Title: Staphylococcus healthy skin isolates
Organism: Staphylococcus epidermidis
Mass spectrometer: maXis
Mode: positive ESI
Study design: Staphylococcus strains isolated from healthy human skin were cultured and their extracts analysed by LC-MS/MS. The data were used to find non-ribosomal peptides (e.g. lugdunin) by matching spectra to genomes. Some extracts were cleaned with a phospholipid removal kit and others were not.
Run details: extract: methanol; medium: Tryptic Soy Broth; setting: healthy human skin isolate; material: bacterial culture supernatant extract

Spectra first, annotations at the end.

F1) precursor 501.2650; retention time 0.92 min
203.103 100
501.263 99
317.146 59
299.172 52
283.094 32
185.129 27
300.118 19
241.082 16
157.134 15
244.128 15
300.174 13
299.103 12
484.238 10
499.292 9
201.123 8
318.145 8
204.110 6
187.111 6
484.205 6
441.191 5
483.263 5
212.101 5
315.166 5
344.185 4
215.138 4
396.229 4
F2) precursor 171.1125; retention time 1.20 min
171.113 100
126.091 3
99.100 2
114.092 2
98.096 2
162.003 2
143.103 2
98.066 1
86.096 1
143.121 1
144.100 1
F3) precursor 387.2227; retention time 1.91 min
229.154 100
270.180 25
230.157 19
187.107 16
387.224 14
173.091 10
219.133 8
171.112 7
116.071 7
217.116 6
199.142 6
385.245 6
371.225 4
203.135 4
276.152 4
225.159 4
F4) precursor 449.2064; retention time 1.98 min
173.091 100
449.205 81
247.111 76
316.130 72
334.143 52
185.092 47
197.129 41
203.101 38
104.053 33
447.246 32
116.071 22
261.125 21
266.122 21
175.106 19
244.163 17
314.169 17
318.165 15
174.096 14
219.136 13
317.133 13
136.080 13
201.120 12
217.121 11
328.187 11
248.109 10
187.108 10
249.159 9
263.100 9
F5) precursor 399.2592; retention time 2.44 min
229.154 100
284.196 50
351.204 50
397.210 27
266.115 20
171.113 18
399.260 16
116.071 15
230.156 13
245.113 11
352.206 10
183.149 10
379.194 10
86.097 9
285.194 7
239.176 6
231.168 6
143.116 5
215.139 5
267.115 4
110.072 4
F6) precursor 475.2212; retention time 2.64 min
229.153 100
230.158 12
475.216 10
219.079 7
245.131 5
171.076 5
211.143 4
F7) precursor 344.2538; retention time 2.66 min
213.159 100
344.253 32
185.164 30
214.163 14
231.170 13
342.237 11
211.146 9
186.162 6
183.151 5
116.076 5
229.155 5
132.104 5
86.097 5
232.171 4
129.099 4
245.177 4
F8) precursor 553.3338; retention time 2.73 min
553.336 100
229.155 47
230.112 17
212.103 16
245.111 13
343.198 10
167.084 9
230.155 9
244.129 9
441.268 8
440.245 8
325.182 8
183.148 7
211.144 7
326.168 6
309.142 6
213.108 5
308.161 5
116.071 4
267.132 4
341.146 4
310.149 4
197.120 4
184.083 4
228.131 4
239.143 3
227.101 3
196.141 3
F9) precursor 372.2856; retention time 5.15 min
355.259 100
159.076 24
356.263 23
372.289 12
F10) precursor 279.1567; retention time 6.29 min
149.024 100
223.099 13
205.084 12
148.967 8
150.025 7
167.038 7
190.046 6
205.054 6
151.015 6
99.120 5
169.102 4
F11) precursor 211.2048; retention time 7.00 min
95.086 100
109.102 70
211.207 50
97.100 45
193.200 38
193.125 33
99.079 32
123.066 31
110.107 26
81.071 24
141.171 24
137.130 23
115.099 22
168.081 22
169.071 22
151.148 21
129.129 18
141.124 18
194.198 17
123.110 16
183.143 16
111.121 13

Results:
F1 (501.2650): Likely formula C21H36N6O8 ([M+H]+, ion C21H37N6O8+).
Fragment ions: 157.134 C8H17N2O+ | 185.129 C9H17N2O2+ | 187.111 C13H15O+ | 201.123 C9H17N2O3+ | 215.138 C10H19N2O3+ | 283.094 C12H15N2O6+ | 317.146 C12H21N4O6+ | 396.229 C16H34N3O8+ | 484.238 C21H34N5O8+ (loss of NH3) | 501.263 precursor
F2 (171.1125): The ion is C8H15N2O2+. May be an in-source fragment.
Fragment ions: 86.096 C5H12N+ (loss of C3H3NO2) | 98.096 C6H12N+ (loss of C2H3NO2) | 114.092 C6H12NO+ (loss of C2H3NO) | 126.091 C7H12NO+ (loss of CH3NO) | 144.100 C7H14NO2+ (loss of HCN) | 171.113 precursor
F3 (387.2227): Likely formula C17H30N4O6 ([M+H]+, ion C17H31N4O6+).
Fragment ions: 116.071 C5H10NO2+ | 171.112 C8H15N2O2+ | 173.091 C7H13N2O3+ | 187.107 C8H15N2O3+ | 199.142 C10H19N2O2+ | 217.116 C9H17N2O4+ | 219.133 C9H19N2O4+ | 225.159 C12H21N2O2+ | 229.154 C11H21N2O3+ | 270.180 C13H24N3O3+ | 276.152 C11H22N3O5+ | 387.224 precursor
F4 (449.2064): Likely formula C18H32N4O7S ([M+H]+, ion C18H33N4O7S+). Class: Carboxylic acids and derivatives.
Possible structures for C18H32N4O7S [M+H]+ (probability): 43% CSCCC(NC(=O)C(NC(=O)C(N)C(C)O)C(C)O)C(=O)N1CCCC1C(=O)O | 57% other
Fragment ions: 104.053 C4H10NS+ | 116.071 C5H10NO2+ | 136.080 C5H14NOS+ | 173.091 C7H13N2O3+ | 175.106 C7H15N2O3+ | 185.092 C8H13N2O3+ | 187.108 C8H15N2O3+ | 197.129 C10H17N2O2+ | 203.101 C8H15N2O4+ | 217.121 C14H17O2+ | 244.163 C11H22N3O3+ | 247.111 C10H19N2O3S+ | 249.159 C14H21N2O2+ | 261.125 C11H21N2O3S+ | 263.100 C8H15N4O6+ | 314.169 C14H24N3O5+ | 449.205 precursor
F5 (399.2592): Likely formula C19H34N4O5 ([M+H]+, ion C19H35N4O5+).
Fragment ions: 86.097 C5H12N+ | 110.072 C5H8N3+ | 116.071 C5H10NO2+ | 143.116 C7H15N2O+ | 171.113 C8H15N2O2+ | 183.149 C10H19N2O+ | 215.139 C10H19N2O3+ | 229.154 C11H21N2O3+ | 231.168 C11H23N2O3+ | 245.113 C10H17N2O5+ | 284.196 C14H26N3O3+ | 351.204 C17H27N4O4+ (loss of C2H8O) | 399.260 precursor
F6 (475.2212): Likely formula C20H34N4O7S ([M+H]+, ion C20H35N4O7S+).
Possible structures for C20H34N4O7S [M+H]+ (probability): 10% CCC(C)C(NC(=O)C1CCCN1C(=O)C(CCSC)NC(=O)C(N)CC(=O)O)C(=O)O (in silico) | 4% CSCCC(NC(=O)C(N)CC(=O)O)C(=O)N1CCCC1C(=O)NC(CC(C)C)C(=O)O (in silico) | 86% other
Fragment ions: 171.076 C7H11N2O3+ | 211.143 C11H19N2O2+ | 229.153 C11H21N2O3+ | 475.216 precursor
F7 (344.2538): Likely formula C17H33N3O4 ([M+H]+, ion C17H34N3O4+).
Fragment ions: 86.097 C5H12N+ | 183.151 C10H19N2O+ | 185.164 C10H21N2O+ | 213.159 C11H21N2O2+ | 229.155 C11H21N2O3+ | 231.170 C11H23N2O3+ | 344.253 precursor
F8 (553.3338): Likely formula C26H44N6O7 ([M+H]+, ion C26H45N6O7+).
Fragment ions: 116.071 C5H10NO2+ | 167.084 C13H11+ | 183.148 C10H19N2O+ | 196.141 C5H18N5O3+ | 211.144 C11H19N2O2+ | 212.103 C9H14N3O3+ | 228.131 C5H18N5O5+ | 229.155 C11H21N2O3+ | 230.112 C9H16N3O4+ | 244.129 C10H18N3O4+ | 308.161 C15H22N3O4+ | 310.149 C13H20N5O4+ | 325.182 C10H25N6O6+ | 341.146 C14H21N4O6+ | 440.245 C20H34N5O6+ | 441.268 C21H37N4O6+ | 553.336 precursor
F9 (372.2856): Likely formula C19H37N3O4 ([M+H]+, ion C19H38N3O4+).
Fragment ions: 159.076 C6H11N2O3+ | 355.259 C19H35N2O4+ (loss of NH3) | 372.289 precursor
F10 (279.1567): Likely formula C16H22O4 ([M+H]+, ion C16H23O4+).
Fragment ions: 149.024 C8H5O3+ | 169.102 C13H13+ | 205.084 C12H13O3+ (loss of C4H10O) | 223.099 C12H15O4+ (loss of C4H8)
F11 (211.2048): The ion is C14H27O+.
Fragment ions: 81.071 C6H9+ | 95.086 C7H11+ | 97.100 C7H13+ | 99.079 C6H11O+ | 109.102 C8H13+ | 129.129 C8H17O+ (loss of C6H10) | 151.148 C11H19+ (loss of C3H8O) | 211.207 precursor
